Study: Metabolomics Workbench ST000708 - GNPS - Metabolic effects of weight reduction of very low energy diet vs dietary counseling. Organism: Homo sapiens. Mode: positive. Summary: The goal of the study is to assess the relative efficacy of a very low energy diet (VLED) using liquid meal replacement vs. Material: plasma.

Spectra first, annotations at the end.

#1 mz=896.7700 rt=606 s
{"peak_mz": [261.2209, 263.2365, 337.2735, 573.4859, 597.4860, 599.5003, 601.5156, 625.5170, 861.7268, 879.7394, 893.9021, 896.7656], "I": [4, 3, 3, 3, 39, 78, 38, 3, 7, 61, 3, 100], "ion": ["C18H29O+", "C18H31O+", "C21H37O3+", "", "C39H65O4+", "C39H67O4+", "C39H69O4+", "", "C57H97O5+ (loss of H2O + NH3)", "C57H99O6+ (loss of NH3)", "", "C57H102NO6+ (precursor)"]}
#2 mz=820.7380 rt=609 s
{"peak_mz": [263.2364, 519.4392, 521.4542, 523.4698, 547.4697, 549.4857, 575.5010, 577.5168, 603.5337, 803.7115, 818.1186, 820.7361], "I": [4, 5, 98, 75, 100, 86, 87, 53, 35, 13, 6, 92], "ion": ["", "C33H59O4+", "C33H61O4+", "C33H63O4+", "C35H63O4+", "C35H65O4+", "C37H67O4+", "C37H69O4+", "C39H71O4+", "C51H95O6+ (loss of NH3)", "", "C51H98NO6+ (precursor)"]}
#3 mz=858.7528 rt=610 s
{"peak_mz": [261.2236, 337.2765, 339.2916, 559.4700, 561.4865, 563.4989, 571.4719, 573.4853, 575.5016, 577.5191, 585.4866, 587.5041, 589.5155, 599.5045, 601.5120, 823.7170, 841.7278, 858.7534], "I": [1, 1, 1, 10, 25, 12, 1, 9, 3, 1, 6, 5, 1, 14, 9, 2, 12, 100], "ion": ["", "", "", "C36H63O4+", "C36H65O4+", "C36H67O4+", "C37H63O4+", "C37H65O4+", "C37H67O4+", "C37H69O4+", "C38H65O4+", "C38H67O4+", "C38H69O4+", "C39H67O4+", "", "C54H95O5+ (loss of H2O + NH3)", "C54H97O6+ (loss of NH3)", "C54H100NO6+ (precursor)"]}
#4 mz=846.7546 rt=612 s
{"peak_mz": [237.2200, 263.2363, 265.2514, 313.2733, 545.4543, 547.4693, 549.4849, 573.4845, 575.4999, 577.5142, 601.5159, 603.5313, 811.7160, 829.7252, 844.0535, 846.7511], "I": [4, 9, 3, 4, 4, 86, 100, 90, 93, 11, 70, 20, 9, 45, 6, 95], "ion": ["", "C18H31O+", "", "C19H37O3+", "", "C35H63O4+", "C35H65O4+", "C37H65O4+", "C37H67O4+", "C37H69O4+", "C39H69O4+", "C39H71O4+", "C53H95O5+ (loss of H2O + NH3)", "C53H97O6+ (loss of NH3)", "", "C53H100NO6+ (precursor)"]}
#5 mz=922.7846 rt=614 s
{"peak_mz": [203.1788, 269.2262, 287.2345, 313.2554, 337.2724, 339.2870, 573.4866, 575.5018, 599.5013, 601.5176, 603.5339, 623.5010, 625.5167, 627.5330, 649.5166, 651.5313, 887.7498, 905.7587, 919.8353, 922.7823], "I": [1, 1, 2, 3, 2, 2, 1, 14, 1, 24, 1, 10, 18, 1, 13, 3, 1, 18, 1, 100], "ion": ["C15H23+", "C20H29+", "C20H31O+", "", "C21H37O3+", "C21H39O3+", "C37H65O4+", "C37H67O4+", "C39H67O4+", "C39H69O4+", "C39H71O4+", "C41H67O4+", "C41H69O4+", "C41H71O4+", "C43H69O4+", "C43H71O4+", "C59H99O5+ (loss of H2O + NH3)", "C59H101O6+ (loss of NH3)", "", "C59H104NO6+ (precursor)"]}
#6 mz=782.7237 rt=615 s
{"peak_mz": [481.4160, 481.4368, 495.4385, 509.4561, 523.4718, 537.4894, 551.5013, 565.5175, 782.7222], "I": [4, 2, 8, 46, 30, 28, 6, 7, 100], "ion": ["", "", "C31H59O4+", "C32H61O4+", "C33H63O4+", "C34H65O4+", "C35H67O4+", "C36H69O4+", "C48H96NO6+ (precursor)"]}
#7 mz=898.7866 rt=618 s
{"peak_mz": [261.2201, 263.2356, 265.2511, 337.2726, 339.2882, 575.5008, 599.4996, 601.5150, 603.5286, 625.5168, 627.5311, 863.7460, 881.7547, 895.9174, 898.7812], "I": [5, 8, 4, 5, 6, 9, 87, 98, 33, 6, 5, 13, 87, 6, 100], "ion": ["C18H29O+", "C18H31O+", "C18H33O+", "C21H37O3+", "C21H39O3+", "C37H67O4+", "C39H67O4+", "C39H69O4+", "C39H71O4+", "C41H69O4+", "C41H71O4+", "C57H99O5+ (loss of H2O + NH3)", "C57H101O6+ (loss of NH3)", "", "C57H104NO6+ (precursor)"]}
#8 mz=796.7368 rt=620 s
{"peak_mz": [495.4402, 523.4706, 551.5021, 579.5337, 796.7368], "I": [9, 100, 71, 7, 62], "ion": ["C31H59O4+", "C33H63O4+", "C35H67O4+", "C37H71O4+", "C49H98NO6+ (precursor)"]}
#9 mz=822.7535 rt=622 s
{"peak_mz": [239.2356, 521.4546, 523.4690, 549.4847, 551.5012, 577.5158, 579.5294, 605.5481, 805.7261, 820.1294, 822.7515], "I": [4, 13, 84, 100, 56, 82, 4, 6, 7, 4, 64], "ion": ["", "C33H61O4+", "C33H63O4+", "C35H65O4+", "C35H67O4+", "C37H69O4+", "", "C39H73O4+", "C51H97O6+ (loss of NH3)", "", "C51H100NO6+ (precursor)"]}
#10 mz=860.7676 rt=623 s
{"peak_mz": [537.4878, 547.4717, 549.4864, 559.4742, 561.4854, 563.5010, 565.5180, 573.4832, 575.5013, 577.5185, 587.5009, 589.5150, 591.5328, 601.5179, 603.5286, 615.5320, 825.7311, 843.7381, 860.7679], "I": [1, 2, 1, 1, 19, 25, 3, 5, 16, 3, 16, 6, 1, 12, 5, 1, 1, 6, 100], "ion": ["C34H65O4+", "C35H63O4+", "C35H65O4+", "C36H63O4+", "C36H65O4+", "C36H67O4+", "C36H69O4+", "C37H65O4+", "C37H67O4+", "C37H69O4+", "C38H67O4+", "C38H69O4+", "", "C39H69O4+", "C39H71O4+", "C40H71O4+", "C54H97O5+ (loss of H2O + NH3)", "C54H99O6+ (loss of NH3)", "C54H102NO6+ (precursor)"]}
#11 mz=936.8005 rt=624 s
{"peak_mz": [589.5138, 591.5275, 637.5222, 649.5213, 853.7187, 854.7258, 919.7676, 936.7950], "I": [5, 12, 4, 3, 3, 80, 4, 100], "ion": ["C38H69O4+", "", "", "", "", "C54H96NO6+ (loss of C6H10)", "C60H103O6+ (loss of NH3)", "C60H106NO6+ (precursor)"]}
#12 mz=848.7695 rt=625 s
{"peak_mz": [239.2368, 263.2366, 265.2525, 313.2735, 547.4720, 549.4858, 551.5016, 575.5016, 577.5161, 603.5330, 813.7323, 831.7433, 846.0641, 848.7681], "I": [5, 5, 4, 6, 14, 80, 65, 100, 64, 37, 3, 14, 5, 65], "ion": ["C16H31O+", "C18H31O+", "", "C19H37O3+", "C35H63O4+", "C35H65O4+", "C35H67O4+", "C37H67O4+", "C37H69O4+", "C39H71O4+", "", "C53H99O6+ (loss of NH3)", "", "C53H102NO6+ (precursor)"]}
#13 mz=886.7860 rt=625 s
{"peak_mz": [263.2335, 537.4841, 563.5029, 565.5228, 573.4866, 575.4995, 577.5093, 585.4789, 587.5039, 589.5169, 591.5359, 599.4997, 601.5172, 603.5255, 613.5151, 613.5654, 615.5366, 627.5276, 851.7489, 869.7593, 879.7414, 883.9507, 886.7830], "I": [1, 2, 2, 1, 4, 2, 1, 1, 14, 19, 5, 7, 11, 1, 4, 1, 2, 2, 1, 10, 3, 1, 100], "ion": ["", "C34H65O4+", "C36H67O4+", "", "C37H65O4+", "C37H67O4+", "", "", "C38H67O4+", "C38H69O4+", "C38H71O4+", "C39H67O4+", "C39H69O4+", "", "C40H69O4+", "", "C40H71O4+", "", "C56H99O5+ (loss of H2O + NH3)", "C56H101O6+ (loss of NH3)", "", "", "C56H104NO6+ (precursor)"]}
#14 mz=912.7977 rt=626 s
{"peak_mz": [261.2563, 315.2638, 339.2926, 563.5004, 565.5135, 587.5063, 589.5119, 597.4854, 599.4979, 601.5204, 603.5268, 607.8562, 608.8592, 609.8655, 610.8726, 611.5115, 611.8743, 612.8873, 612.9133, 613.5211, 613.8807, 613.9102, 615.5347, 617.5505, 625.5012, 625.5201, 627.5349, 639.5356, 641.5464, 653.5521, 877.7274, 877.7528, 894.8781, 895.7743, 906.7455, 912.7996], "I": [1, 1, 1, 4, 1, 1, 3, 1, 9, 4, 1, 1, 6, 6, 6, 1, 4, 1, 1, 8, 1, 1, 15, 3, 1, 2, 3, 2, 1, 2, 1, 1, 1, 13, 1, 100], "ion": ["C19H33+", "", "", "C36H67O4+", "C36H69O4+", "", "", "", "C39H67O4+", "C39H69O4+", "", "", "", "", "", "", "", "", "", "C40H69O4+", "", "", "C40H71O4+", "C40H73O4+", "", "C41H69O4+", "C41H71O4+", "C42H71O4+", "C42H73O4+", "C43H73O4+", "", "", "", "C58H103O6+ (loss of NH3)", "", "C58H106NO6+ (precursor)"]}
#15 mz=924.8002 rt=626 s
{"peak_mz": [203.1786, 269.2247, 287.2367, 313.2534, 339.2892, 575.5038, 577.5183, 601.5186, 603.5344, 623.5051, 625.5184, 627.5334, 651.5342, 653.5496, 889.7695, 907.7759, 921.8494, 924.8010], "I": [2, 2, 3, 3, 3, 2, 14, 2, 30, 4, 24, 5, 14, 1, 1, 18, 1, 100], "ion": ["C15H23+", "C20H29+", "C20H31O+", "C22H33O+", "C21H39O3+", "C37H67O4+", "C37H69O4+", "C39H69O4+", "C39H71O4+", "C41H67O4+", "C41H69O4+", "C41H71O4+", "C43H71O4+", "", "", "C59H103O6+ (loss of NH3)", "", "C59H106NO6+ (precursor)"]}
#16 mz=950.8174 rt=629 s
{"peak_mz": [295.2425, 313.2510, 339.2878, 575.5060, 577.5162, 601.5212, 603.5309, 623.4993, 625.5196, 627.5466, 629.5496, 649.5179, 651.5321, 653.5450, 677.5444, 915.7900, 933.7902, 950.8145], "I": [1, 2, 1, 1, 3, 2, 15, 1, 1, 1, 2, 6, 16, 7, 3, 1, 13, 100], "ion": ["", "C22H33O+", "C21H39O3+", "", "C37H69O4+", "", "C39H71O4+", "", "C41H69O4+", "", "C41H73O4+", "C43H69O4+", "C43H71O4+", "C43H73O4+", "C45H73O4+", "", "C61H105O6+ (loss of NH3)", "C61H108NO6+ (precursor)"]}
#17 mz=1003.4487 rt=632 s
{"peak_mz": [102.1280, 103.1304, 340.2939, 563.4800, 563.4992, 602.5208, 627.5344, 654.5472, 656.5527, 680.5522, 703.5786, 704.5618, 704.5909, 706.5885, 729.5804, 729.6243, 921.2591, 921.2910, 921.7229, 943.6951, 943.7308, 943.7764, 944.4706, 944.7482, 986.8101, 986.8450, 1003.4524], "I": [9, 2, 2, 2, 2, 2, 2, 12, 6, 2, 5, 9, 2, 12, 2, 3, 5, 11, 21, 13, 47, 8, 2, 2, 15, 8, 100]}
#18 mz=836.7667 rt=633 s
{"peak_mz": [523.4713, 535.4712, 537.4864, 549.4871, 551.5031, 563.5022, 565.5150, 577.5171, 579.5322, 591.5316, 836.7672], "I": [4, 3, 22, 7, 12, 38, 8, 17, 2, 6, 100], "ion": ["C33H63O4+", "C34H63O4+", "C34H65O4+", "C35H65O4+", "C35H67O4+", "C36H67O4+", "C36H69O4+", "C37H69O4+", "C37H71O4+", "C38H71O4+", "C52H102NO6+ (precursor)"]}

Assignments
1 (896.7700): [M+NH4]+ of TG 54:6, C57H98O6 (rule-based lipid annotation).
2 (820.7380): triacylglycerol; TG 48:2; C51H94O6; [M+NH4]+.
3 (858.7528): [M+NH4]+ of TG 51:4, C54H96O6 (rule-based lipid annotation).
4 (846.7546): Lipid: TG 50:3 (C53H96O6, [M+NH4]+).
5 (922.7846): [M+NH4]+ of TG 56:7, C59H100O6 (rule-based lipid annotation).
6 (782.7237): [M+NH4]+ of TG 45:0, C48H92O6 (rule-based lipid annotation). Only the total of carbons and double bonds is known.
7 (898.7866): triacylglycerol; TG 54:5; C57H100O6; [M+NH4]+.
8 (796.7368): Lipid: TG 46:0 (C49H94O6, [M+NH4]+).
9 (822.7535): Level 3: TG 48:1 | C51H96O6 | [M+NH4]+.
10 (860.7676): triacylglycerol; TG 51:3; C54H98O6; [M+NH4]+.
11 (936.8005): The ion is C60H106NO6+. Class: Glycerolipids. Estimated probability 0.99.
12 (848.7695): Lipid: TG 50:2 (C53H98O6, [M+NH4]+).
13 (886.7860): triacylglycerol; TG 53:4; C56H100O6; [M+NH4]+.
14 (912.7977): triacylglycerol; TG 55:5; C58H102O6; [M+NH4]+.
15 (924.8002): Lipid: TG 56:6 (C59H102O6, [M+NH4]+).
16 (950.8174): Level 3: TG 58:7 | C61H104O6 | [M+NH4]+. Sum composition; the individual chains are not resolved.
17 (1003.4487): No confident match or formula.
18 (836.7667): Lipid: TG 49:1 (C52H98O6, [M+NH4]+).
